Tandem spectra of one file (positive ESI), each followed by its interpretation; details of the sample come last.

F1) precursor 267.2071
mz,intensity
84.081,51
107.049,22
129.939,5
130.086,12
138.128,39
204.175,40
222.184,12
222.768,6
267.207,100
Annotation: Ion C15H27N2O2+, likely [M+H]+ of C15H26N2O2; structure open. Estimated probability 0.94. Retention 212 s.
Possible structures for C15H26N2O2 [M+H]+ (probability): 2-amino-6-(2-pentylpyrrol-1-yl)hexanoic acid, CCCCCc1cccn1CCCCC(N)C(=O)O (0.37); CCCC=CCC=CC=NCCCCC(N)C(=O)O (in silico) (0.03); something else (0.60)
Annotated peaks: 84.081: C5H10N+; 107.049: C7H7O+; 130.086: C6H12NO2+; 138.128: C9H16N+; 204.175: C14H22N+; 222.184: C14H24NO+; 267.207: precursor

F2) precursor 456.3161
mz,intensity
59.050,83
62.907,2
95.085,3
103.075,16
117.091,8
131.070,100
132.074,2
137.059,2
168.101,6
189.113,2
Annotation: Ion C21H46NO9+, likely [M+NH4]+ of C21H42O9; structure open. Estimated probability 0.99. Retention 256 s.
Possible structures for C21H42O9 [M+NH4]+ (probability): CC(O)COC(C)COC(C)COC(C)COC(C)COC(C)COC(C)C(=O)O (in silico) (0.15); CC(O)COC(C)COC(C)COC(C)COC(C)COC(C)COCCC(=O)O (0.05); something else (0.80)
Annotated peaks: 59.050: C3H7O+; 103.075: C5H11O2+; 117.091: C6H13O2+; 131.070: C6H11O3+

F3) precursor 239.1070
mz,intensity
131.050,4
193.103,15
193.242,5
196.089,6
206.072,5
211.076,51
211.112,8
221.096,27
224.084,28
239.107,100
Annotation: Ion formula C16H15O2+; adduct and structure open. Estimated probability 1.00. Retention 172 s.
Possible structures for C16H14O2 [M+H]+ (probability): 4,5,9,10-tetrahydropyrene-2,7-diol, Oc1cc2c3c(c1)CCc1cc(O)cc(c1-3)CC2 (0.10); something else (0.90)
Annotated peaks: 131.050: C9H7O+; 196.089: C14H12O+•; 206.072: C15H10O+•; 211.076: C14H11O2+; 211.112: C15H15O+; 221.096: C16H13O+; 224.084: C15H12O2+•; 239.107: precursor

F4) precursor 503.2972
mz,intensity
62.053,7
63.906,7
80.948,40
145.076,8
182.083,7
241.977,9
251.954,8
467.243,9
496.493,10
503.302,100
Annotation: Unassigned. Retention 240 s.

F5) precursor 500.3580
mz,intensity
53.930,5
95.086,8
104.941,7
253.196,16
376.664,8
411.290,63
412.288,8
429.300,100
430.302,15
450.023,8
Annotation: Ion C27H50NO7+, likely [M+NH4]+ of C27H46O7; structure open. Estimated probability 0.96. Retention 245 s.
Possible structures for C27H46O7 [M+NH4]+ (probability): CC(CCC(O)C(C)C(=O)O)C1CCC2C3C(O)CC4CC(O)CC(O)C4(C)C3CC(O)C12C (0.09); CC(CCC(O)C(C)C(=O)O)C1CCC2C3C(O)C(O)C4CC(O)CCC4(C)C3CC(O)C12C (0.06); something else (0.85)
Annotated peaks: 95.086: C7H11+; 411.290: C27H39O3+; 429.300: C27H41O4+

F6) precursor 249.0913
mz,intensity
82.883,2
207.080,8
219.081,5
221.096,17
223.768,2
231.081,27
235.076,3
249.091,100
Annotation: Ion formula C17H13O2+; adduct and structure open. Estimated probability 1.00. Retention 200 s.
Annotated peaks: 207.080: C15H11O+; 219.081: C16H11O+; 221.096: C16H13O+; 231.081: C17H11O+; 235.076: C16H11O2+; 249.091: precursor

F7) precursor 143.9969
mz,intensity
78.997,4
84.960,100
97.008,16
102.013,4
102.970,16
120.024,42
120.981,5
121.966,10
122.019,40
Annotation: Not annotated. Retention 100 s.

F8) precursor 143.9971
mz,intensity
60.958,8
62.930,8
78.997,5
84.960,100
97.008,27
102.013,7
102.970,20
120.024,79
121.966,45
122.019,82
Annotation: No annotation. Retention 142 s.

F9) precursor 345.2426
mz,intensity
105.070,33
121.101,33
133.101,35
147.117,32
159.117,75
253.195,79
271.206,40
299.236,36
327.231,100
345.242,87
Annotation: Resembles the [M+H-2H2O]+ spectrum of 3-alpha-7-beta-12-keto (CC(CCC(=O)O)C1CCC2C3C(O)CC4CC(O)CCC4(C)C3CC(=O)C12C, m/z 371.2581); the precursor differs by -C2H2. That gives C22H33O3+. The formula is firmer than the structure. Retention 249 s.
Annotated peaks: 105.070: C8H9+; 121.101: C9H13+; 133.101: C10H13+; 147.117: C11H15+; 159.117: C12H15+; 253.195: C19H25+; 299.236: C21H31O+; 327.231: C22H31O2+; 345.242: precursor

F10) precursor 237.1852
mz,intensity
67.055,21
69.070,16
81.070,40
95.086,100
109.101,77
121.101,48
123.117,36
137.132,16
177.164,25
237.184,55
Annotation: Ion formula C15H25O2+; adduct and structure open. Estimated probability 1.00. Retention 207 s.
Annotated peaks: 67.055: C5H7+; 69.070: C5H9+; 81.070: C6H9+; 95.086: C7H11+; 109.101: C8H13+; 121.101: C9H13+; 123.117: C9H15+; 137.132: C10H17+; 177.164: C13H21+; 237.184: precursor

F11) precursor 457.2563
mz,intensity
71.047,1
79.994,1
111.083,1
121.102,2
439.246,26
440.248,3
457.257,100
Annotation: Ion formula C25H38NaO6+; adduct and structure open. Estimated probability 0.94. Retention 250 s.
Annotated peaks: 121.102: C9H13+; 439.246: C25H36NaO5+; 457.257: precursor

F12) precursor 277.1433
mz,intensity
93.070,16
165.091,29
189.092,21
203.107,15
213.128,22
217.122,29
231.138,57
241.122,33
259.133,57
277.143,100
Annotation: Ion formula C16H21O4+; adduct and structure open. Estimated probability 0.99. Retention 236 s.
Possible structures (probability): CC1=C(C)C(=O)C(CCC2(C)CCC(=O)O2)=C(C)C1=O as [M+H]+ (0.11); CC(=CCC1=C(C)C(=O)C(C)=C(C)C1=O)CCC(=O)O as [M+H]+ (0.07); Tocopheronic acid, CC1=C(C)C(=O)C(CCC(C)(O)CCC(=O)O)=C(C)C1=O as [M+H-H2O]+ (0.06); something else (0.76)
Annotated peaks: 93.070: C7H9+; 165.091: C10H13O2+; 189.092: C12H13O2+; 203.107: C13H15O2+; 213.128: C15H17O+; 217.122: C14H17O2+; 231.138: C15H19O2+; 241.122: C16H17O2+; 259.133: C16H19O3+; 277.143: precursor

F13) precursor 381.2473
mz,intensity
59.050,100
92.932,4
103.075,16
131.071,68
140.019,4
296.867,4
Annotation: Ion C18H37O8+, likely [M+H]+ of C18H36O8; structure open. Estimated probability 0.96. Retention 232 s.
Possible structures for C18H36O8 [M+H]+ (probability): CC(O)COC(C)COC(C)COC(C)COC(C)COC(C)C(=O)O (in silico) (0.18); CC(O)COC(C)COC(C)COC(C)C(=O)OC(C)COC(C)CO (0.05); CC(O)COC(C)COC(C)COC(C)COC(C)COCCC(=O)O (0.03); something else (0.74)
Annotated peaks: 59.050: C3H7O+; 103.075: C5H11O2+; 131.071: C6H11O3+

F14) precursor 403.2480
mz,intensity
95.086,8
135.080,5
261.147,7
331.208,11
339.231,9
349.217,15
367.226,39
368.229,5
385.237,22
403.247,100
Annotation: Ion formula C24H35O5+; adduct and structure open. Estimated probability 1.00. Retention 237 s.
Annotated peaks: 95.086: C7H11+; 135.080: C9H11O+; 339.231: C23H31O2+; 349.217: C24H29O2+; 367.226: C24H31O3+; 385.237: C24H33O4+; 403.247: precursor

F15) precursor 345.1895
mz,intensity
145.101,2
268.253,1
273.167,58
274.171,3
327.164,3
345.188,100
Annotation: Ion C15H30NaO7+, likely [M+Na]+ of C15H30O7; structure open. Estimated probability 0.98. Retention 208 s.
Possible structures for C15H30O7 [M+Na]+ (probability): CC(O)COC(C)COC(C)COC(C)COCCC(=O)O (0.22); CC(O)COC(C)COC(C)COC(C)COC(C)C(=O)O (in silico) (0.12); CCCCOCCOCCOCCOCCOCCC(=O)O (0.07); something else (0.59)
Annotated peaks: 273.167: C12H26NaO5+; 345.188: precursor

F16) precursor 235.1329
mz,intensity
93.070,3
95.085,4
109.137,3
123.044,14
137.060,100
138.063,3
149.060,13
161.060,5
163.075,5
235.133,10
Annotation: Ion formula C14H19O3+; adduct and structure open. Estimated probability 0.99. Retention 244 s.
Annotated peaks: 123.044: C7H7O2+; 137.060: C8H9O2+; 149.060: C9H9O2+; 161.060: C10H9O2+; 163.075: C10H11O2+; 235.133: precursor

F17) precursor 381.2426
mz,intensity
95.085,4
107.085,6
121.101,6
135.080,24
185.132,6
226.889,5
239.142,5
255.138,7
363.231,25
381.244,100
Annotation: Ion formula C25H33O3+; adduct and structure open. Estimated probability 0.99. Retention 251 s.
Annotated peaks: 95.085: C7H11+; 107.085: C8H11+; 121.101: C9H13+; 135.080: C9H11O+; 185.132: C14H17+; 255.138: C17H19O2+; 363.231: C25H31O2+; 381.244: precursor

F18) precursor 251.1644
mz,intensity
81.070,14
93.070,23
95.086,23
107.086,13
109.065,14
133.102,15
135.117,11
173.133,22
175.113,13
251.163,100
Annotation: Ion formula C15H23O3+; adduct and structure open. Estimated probability 1.00. Retention 165 s.
Annotated peaks: 81.070: C6H9+; 93.070: C7H9+; 95.086: C7H11+; 107.086: C8H11+; 109.065: C7H9O+; 133.102: C10H13+; 135.117: C10H15+; 173.133: C13H17+; 175.113: C12H15O+; 251.163: precursor

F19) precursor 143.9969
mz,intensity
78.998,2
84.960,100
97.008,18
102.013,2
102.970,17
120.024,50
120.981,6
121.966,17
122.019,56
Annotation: No confident match or formula. Retention 121 s.

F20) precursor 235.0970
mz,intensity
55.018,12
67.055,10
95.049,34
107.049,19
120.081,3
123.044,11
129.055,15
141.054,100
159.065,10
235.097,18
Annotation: Ion C13H15O4+, likely [M+H]+ of C13H14O4; structure open. Estimated probability 0.98. Retention 179 s.
Annotated peaks: 55.018: C3H3O+; 67.055: C5H7+; 95.049: C6H7O+; 107.049: C7H7O+; 123.044: C7H7O2+; 129.055: C6H9O3+; 141.054: C7H9O3+; 159.065: C7H11O4+; 235.097: precursor

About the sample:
Species: Rattus
Instrument: Q Exactive
Preparation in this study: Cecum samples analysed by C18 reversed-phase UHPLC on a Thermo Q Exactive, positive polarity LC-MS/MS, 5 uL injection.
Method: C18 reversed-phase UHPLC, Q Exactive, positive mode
Material: cecum
Project: SEED - Rat Cecum
